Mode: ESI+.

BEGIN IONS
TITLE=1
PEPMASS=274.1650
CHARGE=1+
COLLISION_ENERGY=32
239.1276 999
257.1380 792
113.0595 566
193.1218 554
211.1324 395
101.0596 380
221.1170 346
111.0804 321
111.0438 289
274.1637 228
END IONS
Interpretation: Composition C13H24NO5+; not identified further. (p = 1.00). Observed at 36 s.
Peaks: 274.1637 = precursor | 257.1380 = C13H21O5+ (NH3 lost) | 239.1276 = C13H19O4+ (H2O + NH3 lost) | 221.1170 = C13H17O3+ (2 H2O + NH3 lost) | 211.1324 = C12H19O3+ (CH5NO2 lost) | 193.1218 = C12H17O2+ (CH7NO3 lost) | 113.0595 = C6H9O2+ | 111.0804 = C7H11O+ | 111.0438 = C6H7O2+ | 101.0596 = C5H9O2+

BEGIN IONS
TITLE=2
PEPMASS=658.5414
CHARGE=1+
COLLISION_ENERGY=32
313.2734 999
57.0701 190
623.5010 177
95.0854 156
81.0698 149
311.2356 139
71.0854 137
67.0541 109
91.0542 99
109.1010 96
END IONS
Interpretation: diacylglycerol; DG 16:0_22:6; C41H68O5; [M+NH4]+. Observed at 34 s.
Peaks: 623.5010 = C41H67O4+ (H2O + NH3 lost) | 313.2734 = C19H37O3+ | 311.2356 = C22H31O+ | 109.1010 = C8H13+ | 95.0854 = C7H11+ | 91.0542 = C7H7+ | 81.0698 = C6H9+ | 71.0854 = C5H11+ | 67.0541 = C5H7+ | 57.0701 = C4H9+

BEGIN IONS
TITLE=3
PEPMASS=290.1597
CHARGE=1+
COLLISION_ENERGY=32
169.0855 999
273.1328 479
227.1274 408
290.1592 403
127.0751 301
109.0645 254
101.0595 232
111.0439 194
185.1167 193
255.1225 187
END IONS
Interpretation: Composition C13H24NO6+; not identified further. (p = 0.98). Observed at 89 s.
Peaks: 290.1592 = precursor | 273.1328 = C13H21O6+ (NH3 lost) | 255.1225 = C13H19O5+ (H2O + NH3 lost) | 227.1274 = C12H19O4+ (CH5NO2 lost) | 185.1167 = C10H17O3+ | 169.0855 = C9H13O3+ | 127.0751 = C7H11O2+ | 111.0439 = C6H7O2+ | 109.0645 = C7H9O+ | 101.0595 = C5H9O2+

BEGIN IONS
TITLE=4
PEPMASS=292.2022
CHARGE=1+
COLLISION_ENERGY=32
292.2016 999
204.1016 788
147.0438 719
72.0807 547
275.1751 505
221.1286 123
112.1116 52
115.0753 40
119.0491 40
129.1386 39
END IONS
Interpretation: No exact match. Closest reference: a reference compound, NCCCCNCCCNC(=O)C=Cc1ccccc1 ([M+H]+ 276.2070), shifted by +15.9949 (+O). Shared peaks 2, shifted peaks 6. Likely C16H25N3O2, observed as [M+H]+. The formula is firmer than the structure. Observed at 76 s.
Peaks: 292.2016 = precursor | 275.1751 = C16H23N2O2+ (NH3 lost) | 221.1286 = C12H17N2O2+ (C4H9N lost) | 204.1016 = C12H14NO2+ (C4H12N2 lost) | 147.0438 = C9H7O2+ | 119.0491 = C8H7O+ | 112.1116 = C7H14N+ | 72.0807 = C4H10N+

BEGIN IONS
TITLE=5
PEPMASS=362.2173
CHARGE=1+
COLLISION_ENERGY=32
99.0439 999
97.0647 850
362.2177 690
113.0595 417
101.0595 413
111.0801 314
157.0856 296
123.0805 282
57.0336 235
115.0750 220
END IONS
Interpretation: Ion C17H32NO7+, likely [M+NH4]+ of C17H28O7; structure open. (p = 0.85). Observed at 41 s.
Peaks: 362.2177 = precursor | 157.0856 = C8H13O3+ | 115.0750 = C6H11O2+ | 113.0595 = C6H9O2+ | 111.0801 = C7H11O+ | 101.0595 = C5H9O2+ | 99.0439 = C5H7O2+ | 97.0647 = C6H9O+ | 57.0336 = C3H5O+

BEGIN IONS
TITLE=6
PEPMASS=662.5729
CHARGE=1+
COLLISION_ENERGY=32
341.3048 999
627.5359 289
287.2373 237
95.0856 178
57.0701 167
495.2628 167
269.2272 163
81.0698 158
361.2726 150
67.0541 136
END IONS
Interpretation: DG 18:0_20:4, C41H72O5, [M+NH4]+; diacylglycerol by its class-specific fragments. Double-bond positions are not determined. Observed at 40 s.
Peaks: 627.5359 = C41H71O4+ (H2O + NH3 lost) | 361.2726 = C23H37O3+ | 341.3048 = C21H41O3+ | 287.2373 = C20H31O+ | 269.2272 = C20H29+ | 95.0856 = C7H11+ | 81.0698 = C6H9+ | 67.0541 = C5H7+ | 57.0701 = C4H9+

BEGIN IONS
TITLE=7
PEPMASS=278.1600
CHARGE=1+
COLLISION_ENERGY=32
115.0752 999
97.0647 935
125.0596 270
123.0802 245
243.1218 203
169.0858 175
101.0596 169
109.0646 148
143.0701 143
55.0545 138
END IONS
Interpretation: Ion C12H24NO6+, likely [M+NH4]+ of C12H20O6; structure open. (p = 0.91). Observed at 38 s.
Peaks: 243.1218 = C12H19O5+ (H2O + NH3 lost) | 169.0858 = C9H13O3+ | 143.0701 = C7H11O3+ | 125.0596 = C7H9O2+ | 115.0752 = C6H11O2+ | 109.0646 = C7H9O+ | 101.0596 = C5H9O2+ | 97.0647 = C6H9O+ | 55.0545 = C4H7+

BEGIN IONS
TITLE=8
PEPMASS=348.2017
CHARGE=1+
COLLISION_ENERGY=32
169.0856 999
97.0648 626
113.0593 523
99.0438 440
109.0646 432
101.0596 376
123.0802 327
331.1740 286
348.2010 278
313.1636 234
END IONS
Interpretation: Composition C16H30NO7+; not identified further. (p = 0.93). Observed at 36 s.
Peaks: 348.2010 = precursor | 331.1740 = C16H27O7+ (NH3 lost) | 313.1636 = C16H25O6+ (H2O + NH3 lost) | 169.0856 = C9H13O3+ | 113.0593 = C6H9O2+ | 109.0646 = C7H9O+ | 101.0596 = C5H9O2+ | 99.0438 = C5H7O2+ | 97.0648 = C6H9O+

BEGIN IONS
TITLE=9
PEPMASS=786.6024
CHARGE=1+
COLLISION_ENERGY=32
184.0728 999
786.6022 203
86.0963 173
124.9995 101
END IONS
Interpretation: PC 36:2, C44H84NO8P, [M+H]+; phosphatidylcholine by its class-specific fragments. Observed at 35 s.
Peaks: 786.6022 = precursor | 184.0728 = C5H15NO4P+ | 124.9995 = C2H6O4P+ | 86.0963 = C5H12N+

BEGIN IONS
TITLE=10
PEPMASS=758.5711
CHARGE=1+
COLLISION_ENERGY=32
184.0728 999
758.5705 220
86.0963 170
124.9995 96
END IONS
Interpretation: phosphatidylcholine; PC 34:2; C42H80NO8P; [M+H]+. Observed at 36 s.
Peaks: 758.5705 = precursor | 184.0728 = C5H15NO4P+ | 124.9995 = C2H6O4P+ | 86.0963 = C5H12N+

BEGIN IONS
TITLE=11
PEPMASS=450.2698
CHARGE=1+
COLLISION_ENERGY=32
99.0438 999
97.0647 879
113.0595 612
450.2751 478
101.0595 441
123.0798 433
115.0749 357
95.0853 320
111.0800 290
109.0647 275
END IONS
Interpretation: Ion C21H40NO9+, likely [M+NH4]+ of C21H36O9; structure open. (p = 0.95). Observed at 57 s.
Peaks: 115.0749 = C6H11O2+ | 113.0595 = C6H9O2+ | 111.0800 = C7H11O+ | 109.0647 = C7H9O+ | 101.0595 = C5H9O2+ | 99.0438 = C5H7O2+ | 97.0647 = C6H9O+ | 95.0853 = C7H11+

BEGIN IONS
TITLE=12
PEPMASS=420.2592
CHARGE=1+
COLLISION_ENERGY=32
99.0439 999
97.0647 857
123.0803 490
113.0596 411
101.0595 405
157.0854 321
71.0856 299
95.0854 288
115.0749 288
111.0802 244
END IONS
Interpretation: Ion C20H38NO8+, likely [M+NH4]+ of C20H34O8; structure open. (p = 0.92). Observed at 37 s.
Peaks: 157.0854 = C8H13O3+ | 115.0749 = C6H11O2+ | 113.0596 = C6H9O2+ | 111.0802 = C7H11O+ | 101.0595 = C5H9O2+ | 99.0439 = C5H7O2+ | 97.0647 = C6H9O+ | 95.0854 = C7H11+ | 71.0856 = C5H11+

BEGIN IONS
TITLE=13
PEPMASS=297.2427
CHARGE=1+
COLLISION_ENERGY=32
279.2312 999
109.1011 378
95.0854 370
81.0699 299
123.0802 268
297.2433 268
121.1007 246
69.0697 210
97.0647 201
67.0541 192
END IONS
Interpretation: Composition C18H33O3+; not identified further. (p = 1.00). Observed at 37 s.
Peaks: 297.2433 = precursor | 279.2312 = C18H31O2+ (H2O lost) | 109.1011 = C8H13+ | 97.0647 = C6H9O+ | 95.0854 = C7H11+ | 81.0699 = C6H9+ | 69.0697 = C5H9+ | 67.0541 = C5H7+

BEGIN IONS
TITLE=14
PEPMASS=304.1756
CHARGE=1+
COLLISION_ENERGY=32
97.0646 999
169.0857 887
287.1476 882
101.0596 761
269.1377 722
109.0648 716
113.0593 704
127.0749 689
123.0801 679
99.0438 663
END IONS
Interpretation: Ion C14H26NO6+, likely [M+NH4]+ of C14H22O6; structure open. (p = 0.96). Observed at 36 s.
Peaks: 287.1476 = C14H23O6+ (NH3 lost) | 269.1377 = C14H21O5+ (H2O + NH3 lost) | 169.0857 = C9H13O3+ | 127.0749 = C7H11O2+ | 113.0593 = C6H9O2+ | 109.0648 = C7H9O+ | 101.0596 = C5H9O2+ | 99.0438 = C5H7O2+ | 97.0646 = C6H9O+

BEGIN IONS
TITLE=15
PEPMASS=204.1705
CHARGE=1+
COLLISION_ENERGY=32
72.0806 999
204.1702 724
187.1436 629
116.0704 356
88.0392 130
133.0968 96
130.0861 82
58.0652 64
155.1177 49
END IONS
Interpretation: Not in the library, but it fragments like 3-hydroxypropionyl spermidine (NCCCNCCCCNC(=O)CCO) offset by -14.0157 = -CH2. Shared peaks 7, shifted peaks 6. Likely C9H21N3O2, observed as [M+H]+. Probably one CH2 fewer (demethylated form or lower homolog); the site is not known. Observed at 83 s.
Peaks: 204.1702 = precursor | 187.1436 = C9H19N2O2+ (NH3 lost) | 155.1177 = C8H15N2O+ (CH7NO lost) | 133.0968 = C5H13N2O2+ (C4H9N lost) | 130.0861 = C6H12NO2+ (C3H10N2 lost) | 116.0704 = C5H10NO2+ (C4H12N2 lost) | 88.0392 = C3H6NO2+ | 72.0806 = C4H10N+ | 58.0652 = C3H8N+

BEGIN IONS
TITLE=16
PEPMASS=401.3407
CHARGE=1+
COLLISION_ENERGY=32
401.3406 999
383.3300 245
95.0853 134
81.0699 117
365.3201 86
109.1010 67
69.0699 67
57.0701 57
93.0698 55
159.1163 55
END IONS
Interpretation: Composition C27H45O2+; not identified further. (p = 1.00). Observed at 31 s.
Peaks: 401.3406 = precursor | 383.3300 = C27H43O+ (H2O lost) | 365.3201 = C27H41+ (2 H2O lost) | 159.1163 = C12H15+ | 109.1010 = C8H13+ | 95.0853 = C7H11+ | 93.0698 = C7H9+ | 81.0699 = C6H9+ | 69.0699 = C5H9+ | 57.0701 = C4H9+

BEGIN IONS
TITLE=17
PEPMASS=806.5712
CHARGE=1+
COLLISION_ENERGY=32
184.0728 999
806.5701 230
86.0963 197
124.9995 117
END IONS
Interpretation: phosphatidylcholine; PC 38:6; C46H80NO8P; [M+H]+. Observed at 35 s.
Peaks: 806.5701 = precursor | 184.0728 = C5H15NO4P+ | 124.9995 = C2H6O4P+ | 86.0963 = C5H12N+

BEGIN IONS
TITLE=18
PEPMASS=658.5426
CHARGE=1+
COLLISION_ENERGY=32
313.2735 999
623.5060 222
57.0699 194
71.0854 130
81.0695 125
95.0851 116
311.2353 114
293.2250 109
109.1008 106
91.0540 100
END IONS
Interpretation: diacylglycerol; DG 16:0_22:6; C41H68O5; [M+NH4]+. Observed at 67 s.
Peaks: 623.5060 = C41H67O4+ (H2O + NH3 lost) | 313.2735 = C19H37O3+ | 311.2353 = C22H31O+ | 293.2250 = C22H29+ | 109.1008 = C8H13+ | 95.0851 = C7H11+ | 91.0540 = C7H7+ | 81.0695 = C6H9+ | 71.0854 = C5H11+ | 57.0699 = C4H9+

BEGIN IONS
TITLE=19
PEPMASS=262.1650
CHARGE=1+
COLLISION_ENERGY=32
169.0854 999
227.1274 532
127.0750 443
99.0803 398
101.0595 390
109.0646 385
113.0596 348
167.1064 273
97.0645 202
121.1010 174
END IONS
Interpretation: Composition C12H24NO5+; not identified further. (p = 1.00). Observed at 59 s.
Peaks: 227.1274 = C12H19O4+ (H2O + NH3 lost) | 169.0854 = C9H13O3+ (C3H11NO2 lost) | 167.1064 = C10H15O2+ (C2H9NO3 lost) | 127.0750 = C7H11O2+ | 113.0596 = C6H9O2+ | 109.0646 = C7H9O+ | 101.0595 = C5H9O2+ | 99.0803 = C6H11O+ | 97.0645 = C6H9O+

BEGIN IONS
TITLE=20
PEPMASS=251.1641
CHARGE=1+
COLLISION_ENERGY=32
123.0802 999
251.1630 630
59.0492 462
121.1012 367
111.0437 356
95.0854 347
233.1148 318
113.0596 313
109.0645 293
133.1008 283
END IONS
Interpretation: Ion C15H23O3+, likely [M+H]+ of C15H22O3; structure open. (p = 0.91). Observed at 53 s.
Peaks: 251.1630 = precursor | 133.1008 = C10H13+ | 113.0596 = C6H9O2+ | 111.0437 = C6H7O2+ | 109.0645 = C7H9O+ | 95.0854 = C7H11+ | 59.0492 = C3H7O+

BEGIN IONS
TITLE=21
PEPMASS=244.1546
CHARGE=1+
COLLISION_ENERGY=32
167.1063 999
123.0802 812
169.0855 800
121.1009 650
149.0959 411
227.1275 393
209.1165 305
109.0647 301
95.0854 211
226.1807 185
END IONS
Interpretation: Composition C12H22NO4+; not identified further. (p = 1.00). Observed at 39 s.
Peaks: 227.1275 = C12H19O4+ (NH3 lost) | 209.1165 = C12H17O3+ (H2O + NH3 lost) | 169.0855 = C9H13O3+ (C3H9NO lost) | 167.1063 = C10H15O2+ (C2H7NO2 lost) | 149.0959 = C10H13O+ (C2H9NO3 lost) | 109.0647 = C7H9O+ | 95.0854 = C7H11+

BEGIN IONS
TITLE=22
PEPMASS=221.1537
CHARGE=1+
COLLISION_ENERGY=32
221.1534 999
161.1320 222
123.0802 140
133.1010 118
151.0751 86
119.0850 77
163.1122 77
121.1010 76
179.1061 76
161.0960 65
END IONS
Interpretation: Composition C14H21O2+; not identified further. (p = 1.00). Observed at 38 s.
Peaks: 221.1534 = precursor | 179.1061 = C11H15O2+ (C3H6 lost) | 163.1122 = C11H15O+ (C3H6O lost) | 161.1320 = C12H17+ (C2H4O2 lost) | 161.0960 = C11H13O+ (C3H8O lost) | 151.0751 = C9H11O2+ (C5H10 lost) | 133.1010 = C10H13+ (C4H8O2 lost) | 119.0850 = C9H11+

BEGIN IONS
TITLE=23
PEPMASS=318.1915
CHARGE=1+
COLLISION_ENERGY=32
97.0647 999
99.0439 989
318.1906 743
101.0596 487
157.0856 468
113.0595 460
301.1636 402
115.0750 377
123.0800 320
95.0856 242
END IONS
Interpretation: Composition C15H28NO6+; not identified further. (p = 0.98). Observed at 35 s.
Peaks: 318.1906 = precursor | 301.1636 = C15H25O6+ (NH3 lost) | 157.0856 = C8H13O3+ | 115.0750 = C6H11O2+ | 113.0595 = C6H9O2+ | 101.0596 = C5H9O2+ | 99.0439 = C5H7O2+ | 97.0647 = C6H9O+ | 95.0856 = C7H11+

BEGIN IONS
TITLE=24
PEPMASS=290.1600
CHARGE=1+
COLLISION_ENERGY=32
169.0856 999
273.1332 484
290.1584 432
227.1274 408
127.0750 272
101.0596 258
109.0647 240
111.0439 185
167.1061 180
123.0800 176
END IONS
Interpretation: Composition C13H24NO6+; not identified further. (p = 0.98). Observed at 38 s.
Peaks: 290.1584 = precursor | 273.1332 = C13H21O6+ (NH3 lost) | 227.1274 = C12H19O4+ (CH5NO2 lost) | 169.0856 = C9H13O3+ | 167.1061 = C10H15O2+ | 127.0750 = C7H11O2+ | 111.0439 = C6H7O2+ | 109.0647 = C7H9O+ | 101.0596 = C5H9O2+

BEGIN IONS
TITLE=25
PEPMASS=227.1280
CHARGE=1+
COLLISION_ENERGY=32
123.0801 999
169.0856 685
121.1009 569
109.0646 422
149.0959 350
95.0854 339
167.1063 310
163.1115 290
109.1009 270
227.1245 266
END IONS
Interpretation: Composition C12H19O4+; not identified further. (p = 0.99). Observed at 38 s.
Peaks: 169.0856 = C9H13O3+ (C3H6O lost) | 167.1063 = C10H15O2+ (C2H4O2 lost) | 163.1115 = C11H15O+ (CH2O2 + H2O lost) | 149.0959 = C10H13O+ (C2H6O3 lost) | 109.1009 = C8H13+ | 109.0646 = C7H9O+ | 95.0854 = C7H11+

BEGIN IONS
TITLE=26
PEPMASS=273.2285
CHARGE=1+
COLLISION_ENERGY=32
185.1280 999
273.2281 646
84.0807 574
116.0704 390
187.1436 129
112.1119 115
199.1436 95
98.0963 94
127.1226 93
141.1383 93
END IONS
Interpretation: Ion C13H29N4O2+, likely [M+H]+ of C13H28N4O2; structure open. (p = 0.79). Observed at 84 s.
Peaks: 273.2281 = precursor | 199.1436 = C10H19N2O2+ (C3H10N2 lost) | 187.1436 = C9H19N2O2+ (C4H10N2 lost) | 185.1280 = C9H17N2O2+ (C4H12N2 lost) | 141.1383 = C8H17N2+ | 127.1226 = C7H15N2+ | 116.0704 = C5H10NO2+ | 112.1119 = C7H14N+ | 98.0963 = C6H12N+ | 84.0807 = C5H10N+

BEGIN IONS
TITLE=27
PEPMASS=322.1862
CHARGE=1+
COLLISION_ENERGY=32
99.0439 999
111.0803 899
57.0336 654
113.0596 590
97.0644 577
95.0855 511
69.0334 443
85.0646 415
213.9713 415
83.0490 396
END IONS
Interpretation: Ion C14H28NO7+, likely [M+NH4]+ of C14H24O7; structure open. (p = 0.94). Observed at 37 s.
Peaks: 113.0596 = C6H9O2+ | 111.0803 = C7H11O+ | 99.0439 = C5H7O2+ | 97.0644 = C6H9O+ | 95.0855 = C7H11+ | 85.0646 = C5H9O+ | 83.0490 = C5H7O+ | 69.0334 = C4H5O+ | 57.0336 = C3H5O+

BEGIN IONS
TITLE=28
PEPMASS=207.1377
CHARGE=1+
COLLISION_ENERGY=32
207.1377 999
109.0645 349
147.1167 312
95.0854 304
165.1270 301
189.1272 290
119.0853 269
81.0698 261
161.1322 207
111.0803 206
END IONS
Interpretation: Composition C13H19O2+; not identified further. (p = 1.00). Observed at 27 s.
Peaks: 207.1377 = precursor | 189.1272 = C13H17O+ (H2O lost) | 165.1270 = C11H17O+ (C2H2O lost) | 161.1322 = C12H17+ (CH2O2 lost) | 147.1167 = C11H15+ (C2H4O2 lost) | 119.0853 = C9H11+ (C4H8O2 lost) | 111.0803 = C7H11O+ (C6H8O lost) | 109.0645 = C7H9O+ (C6H10O lost) | 95.0854 = C7H11+ | 81.0698 = C6H9+

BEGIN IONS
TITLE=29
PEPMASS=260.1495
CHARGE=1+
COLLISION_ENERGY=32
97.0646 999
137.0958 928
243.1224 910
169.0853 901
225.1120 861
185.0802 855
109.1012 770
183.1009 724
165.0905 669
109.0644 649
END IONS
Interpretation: Composition C12H22NO5+; not identified further. (p = 1.00). Observed at 43 s.
Peaks: 243.1224 = C12H19O5+ (NH3 lost) | 225.1120 = C12H17O4+ (H2O + NH3 lost) | 185.0802 = C9H13O4+ (C3H9NO lost) | 183.1009 = C10H15O3+ (C2H7NO2 lost) | 169.0853 = C9H13O3+ (C3H9NO2 lost) | 165.0905 = C10H13O2+ (C2H9NO3 lost) | 137.0958 = C9H13O+ | 109.1012 = C8H13+ | 109.0644 = C7H9O+ | 97.0646 = C6H9O+

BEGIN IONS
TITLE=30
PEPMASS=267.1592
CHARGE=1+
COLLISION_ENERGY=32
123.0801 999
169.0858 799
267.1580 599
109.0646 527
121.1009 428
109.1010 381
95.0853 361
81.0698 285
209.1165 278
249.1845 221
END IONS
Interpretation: Composition C15H23O4+; not identified further. (p = 1.00). Observed at 39 s.
Peaks: 267.1580 = precursor | 209.1165 = C12H17O3+ (C3H6O lost) | 169.0858 = C9H13O3+ (C6H10O lost) | 109.1010 = C8H13+ | 109.0646 = C7H9O+ | 95.0853 = C7H11+ | 81.0698 = C6H9+

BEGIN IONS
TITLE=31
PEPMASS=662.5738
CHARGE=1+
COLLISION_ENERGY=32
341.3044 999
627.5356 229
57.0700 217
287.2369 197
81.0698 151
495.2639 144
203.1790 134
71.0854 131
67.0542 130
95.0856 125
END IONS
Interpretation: Fragments are those of a diacylglycerol. Mass fits DG 18:0_20:4, C41H72O5, as [M+NH4]+. Double-bond positions are not determined. Observed at 68 s.
Peaks: 627.5356 = C41H71O4+ (H2O + NH3 lost) | 341.3044 = C21H41O3+ | 287.2369 = C20H31O+ | 203.1790 = C15H23+ | 95.0856 = C7H11+ | 81.0698 = C6H9+ | 71.0854 = C5H11+ | 67.0542 = C5H7+ | 57.0700 = C4H9+

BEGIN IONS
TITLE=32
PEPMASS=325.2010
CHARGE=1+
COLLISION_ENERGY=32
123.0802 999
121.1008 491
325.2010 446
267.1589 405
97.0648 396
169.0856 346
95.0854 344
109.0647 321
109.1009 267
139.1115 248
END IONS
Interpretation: Composition C18H29O5+; not identified further. (p = 0.99). Observed at 41 s.
Peaks: 325.2010 = precursor | 267.1589 = C15H23O4+ (C3H6O lost) | 169.0856 = C9H13O3+ | 139.1115 = C9H15O+ | 109.1009 = C8H13+ | 109.0647 = C7H9O+ | 97.0648 = C6H9O+ | 95.0854 = C7H11+

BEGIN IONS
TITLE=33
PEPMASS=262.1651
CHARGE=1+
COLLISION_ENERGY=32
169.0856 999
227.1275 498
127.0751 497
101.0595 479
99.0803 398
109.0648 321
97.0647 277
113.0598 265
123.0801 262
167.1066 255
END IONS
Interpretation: Composition C12H24NO5+; not identified further. (p = 1.00). Observed at 37 s.
Peaks: 227.1275 = C12H19O4+ (H2O + NH3 lost) | 169.0856 = C9H13O3+ (C3H11NO2 lost) | 167.1066 = C10H15O2+ (C2H9NO3 lost) | 127.0751 = C7H11O2+ | 113.0598 = C6H9O2+ | 109.0648 = C7H9O+ | 101.0595 = C5H9O2+ | 99.0803 = C6H11O+ | 97.0647 = C6H9O+

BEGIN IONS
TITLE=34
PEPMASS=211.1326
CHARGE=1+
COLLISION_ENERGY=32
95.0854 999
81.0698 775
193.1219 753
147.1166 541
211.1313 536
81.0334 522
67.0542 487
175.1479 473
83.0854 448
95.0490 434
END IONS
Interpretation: Composition C12H19O3+; not identified further. (p = 1.00). Observed at 27 s.
Peaks: 211.1313 = precursor | 193.1219 = C12H17O2+ (H2O lost) | 147.1166 = C11H15+ (CH2O2 + H2O lost) | 95.0854 = C7H11+ | 95.0490 = C6H7O+ | 83.0854 = C6H11+ | 81.0698 = C6H9+ | 81.0334 = C5H5O+ | 67.0542 = C5H7+

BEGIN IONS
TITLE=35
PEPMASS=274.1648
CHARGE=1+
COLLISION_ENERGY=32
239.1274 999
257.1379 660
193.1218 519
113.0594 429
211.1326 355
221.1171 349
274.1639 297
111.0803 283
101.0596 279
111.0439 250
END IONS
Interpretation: Composition C13H24NO5+; not identified further. (p = 1.00). Observed at 87 s.
Peaks: 274.1639 = precursor | 257.1379 = C13H21O5+ (NH3 lost) | 239.1274 = C13H19O4+ (H2O + NH3 lost) | 221.1171 = C13H17O3+ (2 H2O + NH3 lost) | 211.1326 = C12H19O3+ (CH5NO2 lost) | 193.1218 = C12H17O2+ (CH7NO3 lost) | 113.0594 = C6H9O2+ | 111.0803 = C7H11O+ | 111.0439 = C6H7O2+ | 101.0596 = C5H9O2+

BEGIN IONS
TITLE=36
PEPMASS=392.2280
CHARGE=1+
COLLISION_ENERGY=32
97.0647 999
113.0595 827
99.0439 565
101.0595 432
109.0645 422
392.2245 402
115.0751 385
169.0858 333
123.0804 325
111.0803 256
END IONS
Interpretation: Ion C18H34NO8+, likely [M+NH4]+ of C18H30O8; structure open. (p = 0.96). Observed at 37 s.
Peaks: 392.2245 = precursor | 169.0858 = C9H13O3+ | 115.0751 = C6H11O2+ | 113.0595 = C6H9O2+ | 111.0803 = C7H11O+ | 109.0645 = C7H9O+ | 101.0595 = C5H9O2+ | 99.0439 = C5H7O2+ | 97.0647 = C6H9O+

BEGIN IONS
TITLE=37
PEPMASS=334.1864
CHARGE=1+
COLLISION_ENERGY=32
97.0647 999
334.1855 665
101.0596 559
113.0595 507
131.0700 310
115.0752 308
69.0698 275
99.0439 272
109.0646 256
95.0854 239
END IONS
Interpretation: Ion C15H28NO7+, likely [M+NH4]+ of C15H24O7; structure open. (p = 0.91). Observed at 35 s.
Peaks: 334.1855 = precursor | 131.0700 = C6H11O3+ | 115.0752 = C6H11O2+ | 113.0595 = C6H9O2+ | 109.0646 = C7H9O+ | 101.0596 = C5H9O2+ | 99.0439 = C5H7O2+ | 97.0647 = C6H9O+ | 95.0854 = C7H11+ | 69.0698 = C5H9+

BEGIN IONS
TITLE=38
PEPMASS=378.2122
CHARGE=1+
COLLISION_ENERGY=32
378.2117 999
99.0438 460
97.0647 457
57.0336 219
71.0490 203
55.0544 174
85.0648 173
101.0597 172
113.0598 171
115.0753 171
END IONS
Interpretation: Composition C17H32NO8+; not identified further. (p = 0.91). Observed at 35 s.
Peaks: 378.2117 = precursor | 115.0753 = C6H11O2+ | 113.0598 = C6H9O2+ | 101.0597 = C5H9O2+ | 99.0438 = C5H7O2+ | 97.0647 = C6H9O+ | 85.0648 = C5H9O+ | 71.0490 = C4H7O+ | 57.0336 = C3H5O+ | 55.0544 = C4H7+
Chance of each structure for C17H28O8 [M+NH4]+: C(OCC(COCC1CO1)(COCC1CO1)COCC1CO1)C1CO1: 12% | not listed: 88%

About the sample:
Organism or sample type: Mus musculus
MS platform: Thermo Q Exactive HF hybrid Orbitrap
Material: liver
Medium: standard chow diet
Dataset: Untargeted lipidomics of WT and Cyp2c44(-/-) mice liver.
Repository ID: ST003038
